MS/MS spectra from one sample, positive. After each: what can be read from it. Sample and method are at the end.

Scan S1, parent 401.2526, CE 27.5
81.070:100[C6H9+] 93.070:69[C7H9+] 95.086:79[C7H11+] 107.086:95[C8H11+] 109.101:60[C8H13+] 119.086:91[C9H11+] 123.117:63[C9H15+] 135.117:88[C10H15+] 203.179:67[C15H23+ (C6H14O7 lost)] 221.189:77
Assignment: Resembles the [M+H]+ spectrum of Linarionoside B (CC1=C(CCC(C)OC2OC(CO)C(O)C(O)C2O)C(C)(C)CC(O)C1, m/z 375.2377); the precursor differs by +C2H2. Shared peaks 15, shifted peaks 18. Likely C21H36O7, observed as [M+H]+. The scaffold is a hypothesis.

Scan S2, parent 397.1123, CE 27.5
121.028:3 151.039:6[C8H7O3+] 161.060:2 190.062:5 191.070:5[C11H11O3+] 193.049:4 217.049:4 235.060:100[C12H11O5+ (C6H10O5 lost)] 236.063:3
Assignment: Likely formula C18H20O10 ([M+H]+, ion C18H21O10+). Confidence 0.99.
Ranked candidates for C18H20O10 [M+H]+: Cc1cc(OC2OC(CO)C(O)C(O)C2O)cc2oc(CC(=O)O)cc(=O)c12 (in silico), p=0.09 | Cc1cc(O)cc2oc(CC(=O)OC3OC(CO)C(O)C(O)C3O)cc(=O)c12 (in silico), p=0.03 | something else, p=0.88

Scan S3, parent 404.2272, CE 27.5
85.029:16[C4H5O2+] 91.055:16[C7H7+] 119.086:15[C9H11+] 123.117:12 135.080:15[C9H11O+] 147.116:16[C11H15+] 149.096:12[C10H13O+] 171.117:23[C13H15+] 189.127:35[C13H17O+] 207.138:100[C13H19O2+ (C6H15NO6 lost)]
Assignment: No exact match. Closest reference: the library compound, CC(=O)CCC1=C(C)C(OC2OC(CO)C(O)C(O)C2O)C(O)CC1(C)C ([M+NH4]+ 406.2435), shifted by -2.0157 (-H2). (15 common, 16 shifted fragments) Formula C19H30O8, [M+NH4]+. The link is tentative.

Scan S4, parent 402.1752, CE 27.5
91.055:6[C7H7+] 119.049:17[C8H7O+] 147.044:100[C9H7O2+] 148.047:4 165.055:2 223.096:2 309.096:2
Assignment: Likely formula C18H24O9 ([M+NH4]+, ion C18H28NO9+). Confidence 0.99.

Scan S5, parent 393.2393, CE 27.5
57.071:34[C4H9+] 67.055:12[C5H7+] 71.086:25[C5H11+] 81.070:19[C6H9+] 85.102:15[C6H13+] 95.086:24[C7H11+] 98.984:54[H4O4P+] 109.101:11[C8H13+] 155.010:100[C3H8O5P+] 239.237:12[C16H31O+ (C3H7O5P lost)]
Assignment: The ion is C19H38O6P+. Likely class: Glycerophospholipids. Confidence 1.00.
Ranked candidates for C19H37O6P [M+H]+: CPA(16:0/0:0), CCCCCCCCCCCCCCCC(=O)OCC1COP(=O)(O)O1, p=0.30 | something else, p=0.70

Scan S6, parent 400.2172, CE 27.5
57.034:27[C3H5O+] 69.034:37[C4H5O+] 73.029:57[C3H5O2+] 85.029:100[C4H5O2+] 97.029:50[C5H5O2+] 115.039:42[C5H7O3+] 127.039:31[C6H7O3+] 133.049:19[C5H9O4+] 145.049:56[C6H9O4+] 163.060:31[C6H11O5+]
Assignment: Likely formula C16H30O10 ([M+NH4]+, ion C16H34NO10+). Likely class: Fatty Acyls. Confidence 0.97.
Ranked candidates for C16H30O10 [M+NH4]+: CC(C)CCOC1OC(COC2OCC(O)C(O)C2O)C(O)C(O)C1O, p=0.10 | CCCCCOC1OC(COC2OCC(O)C(O)C2O)C(O)C(O)C1O (in silico), p=0.08 | something else, p=0.82

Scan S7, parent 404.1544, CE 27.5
82.066:23 85.029:16[C4H5O2+] 86.097:23 91.055:13[C7H7+] 100.076:19 119.049:21[C8H7O+] 147.044:21[C9H7O2+] 175.039:38[C10H7O3+] 207.065:100[C11H11O4+ (C6H15NO6 lost)] 225.075:56[C11H13O5+ (C6H13NO5 lost)]
Assignment: The ion is C17H26NO10+. Confidence 1.00.

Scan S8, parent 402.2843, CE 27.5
67.055:52[C5H7+] 69.071:46[C5H9+] 79.055:61[C6H7+] 81.071:100[C6H9+] 91.055:46[C7H7+] 93.070:63[C7H9+] 105.070:40[C8H9+] 107.086:43[C8H11+] 255.159:64[C14H23O4+ (C7H17NO2 lost)] 269.174:92[C15H25O4+ (C6H15NO2 lost)]
Assignment: Likely formula C21H36O6 ([M+NH4]+, ion C21H40NO6+). Confidence 1.00.

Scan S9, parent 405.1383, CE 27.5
69.034:3 81.034:5[C5H5O+] 85.029:6[C4H5O2+] 95.050:6[C6H7O+] 97.029:3 109.028:3 121.028:100[C7H5O2+] 139.039:17[C7H7O3+] 265.070:7 283.080:15[C13H15O7+ (C4H10O4 lost)]
Assignment: Ion C17H25O11+; neutral C17H24O11, RDBE 6; structure open.

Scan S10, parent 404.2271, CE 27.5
85.029:18[C4H5O2+] 109.065:14[C7H9O+] 121.101:15[C9H13+] 123.080:8[C8H11O+] 123.117:17[C9H15+] 137.096:26[C9H13O+] 147.117:15[C11H15+] 165.127:100[C11H17O+] 189.127:18[C13H17O+] 207.138:59[C13H19O2+ (C6H15NO6 lost)]
Assignment: Likely formula C19H30O8 ([M+NH4]+, ion C19H34NO8+). Confidence 0.99.
Ranked candidates for C19H30O8 [M+NH4]+: CC(=O)CCC1=C(C)C(=O)C(OC2OC(CO)C(O)C(O)C2O)CC1(C)C, p=0.07 | CC(=O)C=CC12OC1(C)CC(OC1OC(CO)C(O)C(O)C1O)CC2(C)C, p=0.03 | something else, p=0.90

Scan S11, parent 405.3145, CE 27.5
95.086:22[C7H11+] 105.070:24[C8H9+] 107.086:23[C8H11+] 119.086:29[C9H11+] 121.101:19[C9H13+] 145.101:30[C11H13+] 171.117:20[C13H15+] 185.132:30[C14H17+] 187.148:35[C14H19+] 405.315:100[C29H41O+ precursor]
Assignment: The ion is C29H41O+. Confidence 0.93.

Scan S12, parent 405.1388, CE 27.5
69.034:15[C4H5O+] 81.034:9[C5H5O+] 85.029:50[C4H5O2+] 97.029:15[C5H5O2+] 109.029:17[C6H5O2+] 126.031:11[C6H6O3+•] 127.039:19[C6H7O3+] 141.054:39[C7H9O3+] 145.049:16[C6H9O4+] 169.049:100[C8H9O4+]
Assignment: Likely formula C17H24O11 ([M+H]+, ion C17H25O11+). Confidence 0.86.

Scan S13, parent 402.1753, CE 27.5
91.055:6[C7H7+] 119.049:19[C8H7O+] 147.044:100[C9H7O2+] 148.047:4 165.055:2 309.097:2
Assignment: Likely formula C18H24O9 ([M+NH4]+, ion C18H28NO9+). Confidence 0.99.

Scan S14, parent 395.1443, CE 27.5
215.118:7[C13H15N2O+ (C5H8O7 lost)] 243.113:7[C14H15N2O2+ (C4H8O6 lost)] 271.107:25[C15H15N2O3+ (C3H8O5 lost)] 297.123:6[C17H17N2O3+ (CH6O5 lost)] 313.118:7[C17H17N2O4+ (CH6O4 lost)] 315.133:6[C17H19N2O4+ (CH4O4 lost)] 341.113:7[C18H17N2O5+ (3 H2O lost)] 359.123:13[C18H19N2O6+ (2 H2O lost)] 377.134:18[C18H21N2O7+ (H2O lost)] 395.144:100[C18H23N2O8+ precursor]
Assignment: Likely formula C18H22N2O8 ([M+H]+, ion C18H23N2O8+). Confidence 0.93.

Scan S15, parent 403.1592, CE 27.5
69.034:9[C4H5O+] 79.055:9[C6H7+] 81.034:8[C5H5O+] 85.029:17[C4H5O2+] 101.060:11[C5H9O2+] 105.034:100[C7H5O+] 123.044:23[C7H7O2+] 137.081:10[C5H13O4+] 249.076:9 267.086:29[C13H15O6+ (C5H12O4 lost)]
Assignment: Likely formula C18H26O10 ([M+H]+, ion C18H27O10+). Likely class: Fatty Acyls. Confidence 0.99.
Ranked candidates for C18H26O10 [M+H]+: CC(O)(COC1OC(COC(=O)c2ccccc2)C(O)C(O)C1O)C(O)CO (in silico), p=0.19 | something else, p=0.81

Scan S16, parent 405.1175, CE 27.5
91.055:6[C7H7+] 119.049:8[C8H7O+] 139.039:4[C7H7O3+] 147.044:30[C9H7O2+] 153.018:54[C7H5O4+] 167.070:6[C9H11O3+] 181.049:8[C9H9O4+] 233.080:4 273.075:100[C15H13O5+ (C5H8O4 lost)] 274.079:5
Assignment: Likely formula C20H20O9 ([M+H]+, ion C20H21O9+). Likely class: Flavonoids. Confidence 0.96.
Ranked candidates for C20H20O9 [M+H]+: Naringenin-7-O-xylopyranoside, O=C1CC(c2ccc(O)cc2)Oc2cc(OC3OCC(O)C(O)C3O)cc(O)c21, p=0.21 | Chalconaringenin 2'-xyloside, O=C(C=Cc1ccc(O)cc1)c1c(O)cc(O)cc1OC1OCC(O)C(O)C1O, p=0.08 | something else, p=0.71

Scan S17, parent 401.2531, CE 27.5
81.070:100[C6H9+] 93.070:58[C7H9+] 95.086:92[C7H11+] 105.070:44[C8H9+] 107.086:82[C8H11+] 109.101:58[C8H13+] 119.086:57[C9H11+] 123.117:45[C9H15+] 135.117:86[C10H15+] 203.179:58[C15H23+ (C6H14O7 lost)]
Assignment: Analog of Linarionoside B (CC1=C(CCC(C)OC2OC(CO)C(O)C(O)C2O)C(C)(C)CC(O)C1); mass difference +26.0157, +C2H2. (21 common, 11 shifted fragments) So [M+H]+ of C21H36O7. Treat the relationship as a lead only.

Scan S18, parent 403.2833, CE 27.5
81.070:70[C6H9+] 93.070:56[C7H9+] 95.086:100[C7H11+] 105.070:73[C8H9+] 107.086:60[C8H11+] 119.086:58[C9H11+] 131.085:46[C10H11+] 133.101:53[C10H13+] 145.101:79[C11H13+] 159.117:43[C12H15+]
Assignment: The ion is C25H39O4+. Confidence 1.00.

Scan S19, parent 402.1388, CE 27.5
131.049:12[C9H7O+] 187.039:13[C11H7O3+] 191.070:24[C11H11O3+] 219.065:18[C12H11O4+ (C5H13NO6 lost)] 257.080:12[C15H13O4+ (C2H11NO6 lost)] 260.068:18[C14H12O5+•] 275.091:100[C15H15O5+ (C2H9NO5 lost)] 277.071:13[C14H13O6+ (C3H11NO4 lost)] 319.081:25[C16H15O7+ (CH9NO3 lost)] 337.091:51[C16H17O8+ (CH7NO2 lost)]
Assignment: The ion is C17H24NO10+. Confidence 0.99.

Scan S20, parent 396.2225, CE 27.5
69.034:33[C4H5O+] 81.034:21[C5H5O+] 85.029:100[C4H5O2+] 87.008:38[C3H3O3+] 97.029:27[C5H5O2+] 105.019:79[C3H5O4+] 109.029:26[C6H5O2+] 127.039:75[C6H7O3+] 145.049:32[C6H9O4+] 231.050:27
Assignment: Likely formula C17H30O9 ([M+NH4]+, ion C17H34NO9+). Likely class: Fatty Acyls. Confidence 0.98.
Ranked candidates for C17H30O9 [M+NH4]+: CCCCCCCCOC1OC(COC(=O)CC(=O)O)C(O)C(O)C1O (in silico), p=0.17 | something else, p=0.83

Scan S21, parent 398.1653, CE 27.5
72.045:41[C3H6NO+] 90.055:41[C3H8NO2+] 116.034:31[C4H6NO3+] 184.097:32[C9H14NO3+] 202.107:100[C9H16NO4+ (C6H12O7 lost)] 215.055:34[C9H11O6+ (C6H17NO5 lost)] 233.065:42[C9H13O7+ (C6H15NO4 lost)] 250.092:42[C9H16NO7+ (C6H12O4 lost)] 362.144:37[C15H24NO9+ (2 H2O lost)] 380.154:87[C15H26NO10+ (H2O lost)]
Assignment: Likely formula C15H27NO11 ([M+H]+, ion C15H28NO11+). Confidence 0.98.
Ranked candidates for C15H27NO11 [M+H]+: CC(C)(CO)C(O)C(=O)NCCC(=O)OC(=O)C(O)C(O)C(O)C(O)CO, p=0.44 | CC(C)(CO)C(O)C(=O)NCCC(=O)OC1(O)C(O)C(O)C(O)C(O)C1O, p=0.10 | CC(C)(CO)C(O)C(=O)NCCC(=O)OCC(O)C(O)C(O)C(O)C(=O)O (in silico), p=0.03 | something else, p=0.43

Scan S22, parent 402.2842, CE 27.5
67.055:84[C5H7+] 69.071:58[C5H9+] 79.055:66[C6H7+] 81.070:100[C6H9+] 91.055:54[C7H7+] 93.070:83[C7H9+] 107.086:62[C8H11+] 255.159:52[C14H23O4+ (C7H17NO2 lost)] 269.174:95[C15H25O4+ (C6H15NO2 lost)] 349.237:58[C21H33O4+ (2 H2O + NH3 lost)]
Assignment: Likely formula C21H36O6 ([M+NH4]+, ion C21H40NO6+). Confidence 1.00.

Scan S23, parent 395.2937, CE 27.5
81.070:26[C6H9+] 93.070:25[C7H9+] 105.070:29[C8H9+] 107.086:29[C8H11+] 119.086:26[C9H11+] 133.101:44[C10H13+] 159.117:28[C12H15+] 161.132:38[C12H17+] 349.288:33[C26H37+ (CH2O2 lost)] 395.294:100[C27H39O2+ precursor]
Assignment: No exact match. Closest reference: enoxolone, CC1(C(=O)O)CCC2(C)CCC3(C)C(=CC(=O)C4C5(C)CCC(O)C(C)(C)C5CCC43C)C2C1 ([M+H-H2O]+ 453.3363), shifted by -58.0419 (-C3H6O). (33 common, 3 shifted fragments) That gives C27H39O2+. The link is tentative.

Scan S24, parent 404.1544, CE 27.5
91.055:100[C7H7+] 105.034:10[C7H5O+] 105.070:9[C8H9+] 119.086:13[C9H11+] 137.060:8[C8H9O2+] 147.117:15[C11H15+] 189.127:13[C13H17O+] 193.086:48[C11H13O3+] 207.138:26[C13H19O2+ (C4H7NO8 lost)] 211.096:27[C11H15O4+ (C6H11NO6 lost)]
Assignment: Likely formula C17H22O10 ([M+NH4]+, ion C17H26NO10+). Likely class: Organooxygen compounds. Confidence 0.93.

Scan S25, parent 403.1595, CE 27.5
69.034:9[C4H5O+] 79.055:10 81.034:7[C5H5O+] 85.029:19[C4H5O2+] 105.034:100[C7H5O+] 109.029:5[C6H5O2+] 123.044:22[C7H7O2+] 127.039:8[C6H7O3+] 249.076:7 267.086:28[C13H15O6+ (C5H12O4 lost)]
Assignment: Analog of 1,5-anhydro-2-O-(6-O-benzoyl-alpha-L-galactopyranosyl)-D-glucitol (O=C(OCC1OC(OC2COC(CO)C(O)C2O)C(O)C(O)C1O)c1ccccc1); mass difference -27.9949, -CO. 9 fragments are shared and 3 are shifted. Formula C18H26O10, [M+H]+. Treat the relationship as a lead only.

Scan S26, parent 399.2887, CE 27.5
81.070:35[C6H9+] 93.070:38[C7H9+] 95.086:40[C7H11+] 105.070:41[C8H9+] 107.086:39[C8H11+] 119.086:48[C9H11+] 133.101:33[C10H13+] 145.101:34[C11H13+] 381.278:95[C26H37O2+ (H2O lost)] 399.290:100[C26H39O3+ precursor]
Assignment: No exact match. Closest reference: 9-acetyl-17-hydroxy-10,14-dimethyl-20-oxahexacyclo[11.9.0.0<2,10>.0<4,9>.0<14, 19>.0<19,21>]docosane, CC(=O)C12CCCCC1CC1C3CC4OC45CC(O)CCC5(C)C3CCC12C ([M+H-H2O]+ 369.2788), shifted by +30.0106 (+CH2O). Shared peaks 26, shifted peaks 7. Ion formula C26H39O3+. The scaffold is a hypothesis.

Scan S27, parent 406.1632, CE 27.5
76.022:17[C2H6NS+] 81.070:14[C6H9+] 84.045:20[C4H6NO+] 98.097:10[C6H12N+] 116.017:20[C4H6NOS+] 156.084:16[C8H14NS+] 162.022:20[C5H8NO3S+] 167.070:9[C9H11O3+] 174.094:10[C8H16NOS+] 259.111:100[C11H19N2O3S+ (C5H9NO4 lost)]
Assignment: Likely formula C16H27N3O7S ([M+H]+, ion C16H28N3O7S+). Likely class: Carboxylic acids and derivatives. Confidence 0.93.
Ranked candidates for C16H27N3O7S [M+H]+: CCCC(CC=O)SCC(NC(=O)CCC(N)C(=O)O)C(=O)NCC(=O)O, p=0.30 | something else, p=0.70

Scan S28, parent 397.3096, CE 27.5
81.070:27[C6H9+] 93.070:30[C7H9+] 95.086:29[C7H11+] 105.070:23[C8H9+] 107.086:37[C8H11+] 119.086:29[C9H11+] 149.132:100[C11H17+] 161.132:49[C12H17+] 163.148:36[C12H19+] 397.310:23[C27H41O2+ precursor]
Assignment: The ion is C27H41O2+. Likely class: Steroids and steroid derivatives. Confidence 1.00.

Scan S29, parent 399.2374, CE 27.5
67.055:34[C5H7+] 81.070:100[C6H9+] 93.070:53[C7H9+] 95.086:47[C7H11+] 105.070:50[C8H9+] 107.086:45[C8H11+] 109.101:41[C8H13+] 119.086:38[C9H11+] 121.101:37[C9H13+] 145.101:36[C11H13+]
Assignment: Likely formula C21H34O7 ([M+H]+, ion C21H35O7+). Confidence 0.74.

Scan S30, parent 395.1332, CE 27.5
85.029:24[C4H5O2+] 97.029:9[C5H5O2+] 105.034:55[C7H5O+] 123.044:68[C7H7O2+] 139.039:20[C7H7O3+] 151.039:8[C8H7O3+] 187.075:26[C12H11O2+] 215.070:55[C13H11O3+ (C6H12O6 lost)] 233.081:100[C13H13O4+ (C6H10O5 lost)] 299.092:8[C17H15O5+ (C2H8O4 lost)]
Assignment: Likely formula C19H22O9 ([M+H]+, ion C19H23O9+). Confidence 0.99.

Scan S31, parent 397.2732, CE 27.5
81.070:29[C6H9+] 105.070:48[C8H9+] 119.086:32[C9H11+] 133.101:37[C10H13+] 145.101:29[C11H13+] 147.117:33[C11H15+] 159.117:32[C12H15+] 161.132:28[C12H17+] 379.262:35[C26H35O2+ (H2O lost)] 397.272:100[C26H37O3+ precursor]
Assignment: The ion is C26H37O3+. Confidence 0.99.

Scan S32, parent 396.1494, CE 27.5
69.034:22[C4H5O+] 81.034:22[C5H5O+] 85.029:32[C4H5O2+] 95.013:44[C5H3O2+] 97.029:13[C5H5O2+] 109.029:19[C6H5O2+] 113.024:100[C5H5O3+] 127.039:24[C6H7O3+] 239.055:35 257.065:32
Assignment: Likely formula C15H22O11 ([M+NH4]+, ion C15H26NO11+). Confidence 0.94.
Ranked candidates for C15H22O11 [M+NH4]+: O=C(OCC1OC(OCC(O)C(O)CO)C(O)C(O)C1O)c1ccco1 (in silico), p=0.13 | something else, p=0.87

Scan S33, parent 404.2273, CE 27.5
85.029:5[C4H5O2+] 95.086:3 105.034:2 121.101:4 123.080:100[C8H11O+] 124.084:2 151.111:3 181.122:11[C11H17O2+] 207.138:5[C13H19O2+ (C6H15NO6 lost)] 225.148:21[C13H21O3+ (C6H13NO5 lost)]
Assignment: Likely formula C19H30O8 ([M+NH4]+, ion C19H34NO8+). Confidence 0.97.
Ranked candidates for C19H30O8 [M+NH4]+: CC1=CC(=O)CC(C)(C)C1C1OC1C(C)OC1OC(CO)C(O)C(O)C1O (in silico), p=0.07 | CC(=O)CCC1=C(C)C(=O)C(OC2OC(CO)C(O)C(O)C2O)CC1(C)C, p=0.06 | something else, p=0.87

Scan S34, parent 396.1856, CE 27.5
74.061:100[C3H8NO+] 85.029:13[C4H5O2+] 98.060:12[C5H8NO+] 102.055:12[C4H8NO2+] 116.071:50[C5H10NO2+] 120.066:37[C4H10NO3+] 144.065:58[C6H10NO3+] 162.076:21[C6H12NO4+] 199.096:16[C10H15O4+ (C6H15NO6 lost)] 306.118:12[C12H20NO8+ (C4H10O2 lost)]
Assignment: Likely formula C16H29NO10 ([M+H]+, ion C16H30NO10+). Confidence 0.96.

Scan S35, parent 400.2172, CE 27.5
57.034:18[C3H5O+] 69.034:36[C4H5O+] 73.029:67[C3H5O2+] 85.029:100[C4H5O2+] 97.029:50[C5H5O2+] 115.039:31[C5H7O3+] 127.039:31[C6H7O3+] 133.049:36[C5H9O4+] 145.049:50[C6H9O4+] 163.060:25[C6H11O5+]
Assignment: Likely formula C16H30O10 ([M+NH4]+, ion C16H34NO10+). Likely class: Fatty Acyls. Confidence 0.99.
Ranked candidates for C16H30O10 [M+NH4]+: CC(C)CCOC1OC(COC2OCC(O)C(O)C2O)C(O)C(O)C1O, p=0.10 | CCCCCOC1OC(COC2OCC(O)C(O)C2O)C(O)C(O)C1O (in silico), p=0.08 | something else, p=0.82

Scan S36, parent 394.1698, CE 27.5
85.029:44[C4H5O2+] 97.029:19[C5H5O2+] 109.065:21[C7H9O+] 119.019:20 137.060:100[C8H9O2+] 147.044:43[C9H7O2+] 161.029:19 165.054:28[C9H9O3+] 179.070:44[C10H11O3+] 197.081:97[C10H13O4+ (C6H15NO6 lost)]
Assignment: Likely formula C16H24O10 ([M+NH4]+, ion C16H28NO10+). Confidence 0.99.
Ranked candidates for C16H24O10 [M+NH4]+: Guaiacylglycerol 2-glucoside, COc1cc(C(O)C(CO)OC2OC(CO)C(O)C(O)C2O)ccc1O, p=0.08 | COc1cc(C(O)C(O)CO)ccc1OC1OC(CO)C(O)C(O)C1O, p=0.07 | 6-O-methylcatalpol, COC1C2C=COC(OC3OC(CO)C(O)C(O)C3O)C2C2(CO)OC12, p=0.05 | Guaiacylglycerol 1-glucoside, COc1cc(C(OC2OC(CO)C(O)C(O)C2O)C(O)CO)ccc1O, p=0.04 | something else, p=0.76

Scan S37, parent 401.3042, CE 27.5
67.055:26[C5H7+] 81.070:40[C6H9+] 93.070:21[C7H9+] 95.086:100[C7H11+] 105.070:29[C8H9+] 107.086:26[C8H11+] 109.101:59[C8H13+] 145.101:21[C11H13+] 151.148:32[C11H19+] 401.304:54[C26H41O3+ precursor]
Assignment: The ion is C26H41O3+. Confidence 0.99.

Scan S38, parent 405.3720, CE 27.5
55.055:5[C4H7+] 57.071:9[C4H9+] 69.070:8[C5H9+] 83.013:6[C4H3O2+] 83.086:6[C6H11+] 139.075:36[C8H11O2+] 167.106:6[C10H15O2+] 181.122:8[C11H17O2+] 195.138:7[C12H19O2+] 405.372:100[C27H49O2+ precursor]
Assignment: Precursor ion composition C27H49O2+; no structure assigned.
